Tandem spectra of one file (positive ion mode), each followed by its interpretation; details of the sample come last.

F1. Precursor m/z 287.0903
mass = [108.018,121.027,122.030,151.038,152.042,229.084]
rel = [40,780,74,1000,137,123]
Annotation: The ion is C16H15O5+. Estimated probability 0.97. tR 322 s.
Peak formulas, by exact mass: 121.027 C7H5O2+ | 151.038 C8H7O3+ | 229.084 C14H13O3+ (C2H2O2 lost)

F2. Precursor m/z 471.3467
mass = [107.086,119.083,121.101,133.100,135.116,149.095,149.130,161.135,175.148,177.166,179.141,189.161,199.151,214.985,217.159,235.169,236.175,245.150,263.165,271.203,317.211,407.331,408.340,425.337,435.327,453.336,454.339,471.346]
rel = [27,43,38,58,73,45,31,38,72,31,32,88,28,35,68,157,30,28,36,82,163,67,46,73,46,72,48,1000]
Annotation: enoxolone, C30H46O4, [M+H]+, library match (level 2). SMILES CC1(C(=O)O)CCC2(C)CCC3(C)C(=CC(=O)C4C5(C)CCC(O)C(C)(C)C5CCC43C)C2C1 Could also be CC1(C(=O)O)CCC2(C)CCC3(C)C(=C2C1)CC(=O)C1C2(C)CCC(O)C(C)(C)C2CCC13C. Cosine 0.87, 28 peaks. tR 328 s.
Peak formulas, by exact mass: 107.086 C8H11+ | 119.083 C9H11+ | 121.101 C9H13+ | 133.100 C10H13+ | 135.116 C10H15+ | 149.095 C10H13O+ | 149.130 C11H17+ | 179.141 C12H19O+ | 189.161 C14H21+ | 217.159 C15H21O+ | 235.169 C15H23O2+ | 271.203 C19H27O+ | 317.211 C20H29O3+ | 407.331 C29H43O+ (CH2O2 + H2O lost) | 425.337 C29H45O2+ (CH2O2 lost) | 453.336 C30H45O3+ (H2O lost) | 471.346 C30H47O4+ (precursor)

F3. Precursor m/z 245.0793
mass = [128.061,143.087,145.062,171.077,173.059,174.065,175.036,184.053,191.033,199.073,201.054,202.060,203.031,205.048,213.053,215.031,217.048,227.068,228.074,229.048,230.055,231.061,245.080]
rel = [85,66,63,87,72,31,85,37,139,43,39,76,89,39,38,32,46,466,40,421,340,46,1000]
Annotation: C14H13O4+; most likely C14H12O4 as [M+H]+. No structure assigned. Class: Coumarins and derivatives. Estimated probability 0.97. tR 331 s.
Peak formulas, by exact mass: 173.059 C11H9O2+ (C3H4O2 lost) | 191.033 C10H7O4+ (C4H6 lost) | 199.073 C13H11O2+ (CH2O2 lost) | 201.054 C12H9O3+ (C2H4O lost) | 203.031 C11H7O4+ (C3H6 lost) | 205.048 C11H9O4+ (C3H4 lost) | 213.053 C13H9O3+ (CH4O lost) | 215.031 C12H7O4+ (C2H6 lost) | 217.048 C12H9O4+ (C2H4 lost) | 227.068 C14H11O3+ (H2O lost) | 229.048 C13H9O4+ (CH4 lost) | 245.080 C14H13O4+ (precursor)
Chance of each structure for C14H12O4 [M+H]+: Cedrecoumarin A, CC1(C)C=Cc2c(c(O)cc3oc(=O)ccc23)O1: 8% | 7-hydroxyalloxanthyletin, CC1(C)C=Cc2c(O)cc3oc(=O)ccc3c2O1: 6% | 6-hydroxy-3,3-dimethylpyrano[3,2-f]chromen-8-one, CC1(C)C=Cc2c(cc(O)c3oc(=O)ccc23)O1: 5% | 5-hydroxyseselin, CC1(C)C=Cc2c(cc(O)c3ccc(=O)oc23)O1: 5% | 5-hydroxy-2,2-dimethylpyrano[3,2-g]chromen-8-one, CC1(C)C=Cc2c(cc3oc(=O)ccc3c2O)O1 (in silico): 4% | none of these: 72%

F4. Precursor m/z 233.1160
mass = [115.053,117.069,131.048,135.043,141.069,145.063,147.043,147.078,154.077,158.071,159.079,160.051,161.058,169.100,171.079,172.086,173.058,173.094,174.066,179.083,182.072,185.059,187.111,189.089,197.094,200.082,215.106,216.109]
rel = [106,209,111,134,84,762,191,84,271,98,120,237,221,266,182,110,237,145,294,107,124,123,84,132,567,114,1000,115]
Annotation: The ion is C14H17O3+. Estimated probability 1.00. tR 325 s.
Peak formulas, by exact mass: 115.053 C9H7+ | 117.069 C9H9+ | 131.048 C9H7O+ | 135.043 C8H7O2+ (C6H10O lost) | 141.069 C11H9+ (C3H8O3 lost) | 145.063 C10H9O+ (C4H8O2 lost) | 147.043 C9H7O2+ (C5H10O lost) | 147.078 C10H11O+ (C4H6O2 lost) | 159.079 C11H11O+ (C3H6O2 lost) | 161.058 C10H9O2+ (C4H8O lost) | 169.100 C13H13+ (CH2O2 + H2O lost) | 171.079 C12H11O+ (C2H6O2 lost) | 173.058 C11H9O2+ (C3H8O lost) | 173.094 C12H13O+ (C2H4O2 lost) | 179.083 C14H11+ (3 H2O lost) | 185.059 C12H9O2+ (C2H8O lost) | 187.111 C13H15O+ (CH2O2 lost) | 189.089 C12H13O2+ (C2H4O lost) | 197.094 C14H13O+ (2 H2O lost) | 215.106 C14H15O2+ (H2O lost)

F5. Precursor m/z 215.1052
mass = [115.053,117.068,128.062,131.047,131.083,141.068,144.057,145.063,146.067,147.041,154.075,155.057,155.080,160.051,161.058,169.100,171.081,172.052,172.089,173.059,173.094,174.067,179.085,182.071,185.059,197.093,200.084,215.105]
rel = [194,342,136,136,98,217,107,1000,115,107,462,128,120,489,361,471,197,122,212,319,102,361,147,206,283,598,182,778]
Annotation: The ion is C14H15O2+. Estimated probability 0.99. May be an in-source fragment of F4. tR 325 s.
Peak formulas, by exact mass: 115.053 C9H7+ | 117.068 C9H9+ (C5H6O2 lost) | 131.047 C9H7O+ (C5H8O lost) | 141.068 C11H9+ (C3H6O2 lost) | 145.063 C10H9O+ (C4H6O lost) | 161.058 C10H9O2+ (C4H6 lost) | 169.100 C13H13+ (CH2O2 lost) | 173.059 C11H9O2+ (C3H6 lost) | 179.085 C14H11+ (2 H2O lost) | 185.059 C12H9O2+ (C2H6 lost) | 197.093 C14H13O+ (H2O lost) | 215.105 C14H15O2+ (precursor)

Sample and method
Source given for the study: food metagenome
Acquired on: maXis
Extract: ethanol
Method: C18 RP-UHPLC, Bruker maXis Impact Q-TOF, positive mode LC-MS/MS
Material: food and beverage
Project: Global Foodomics dataset 3500
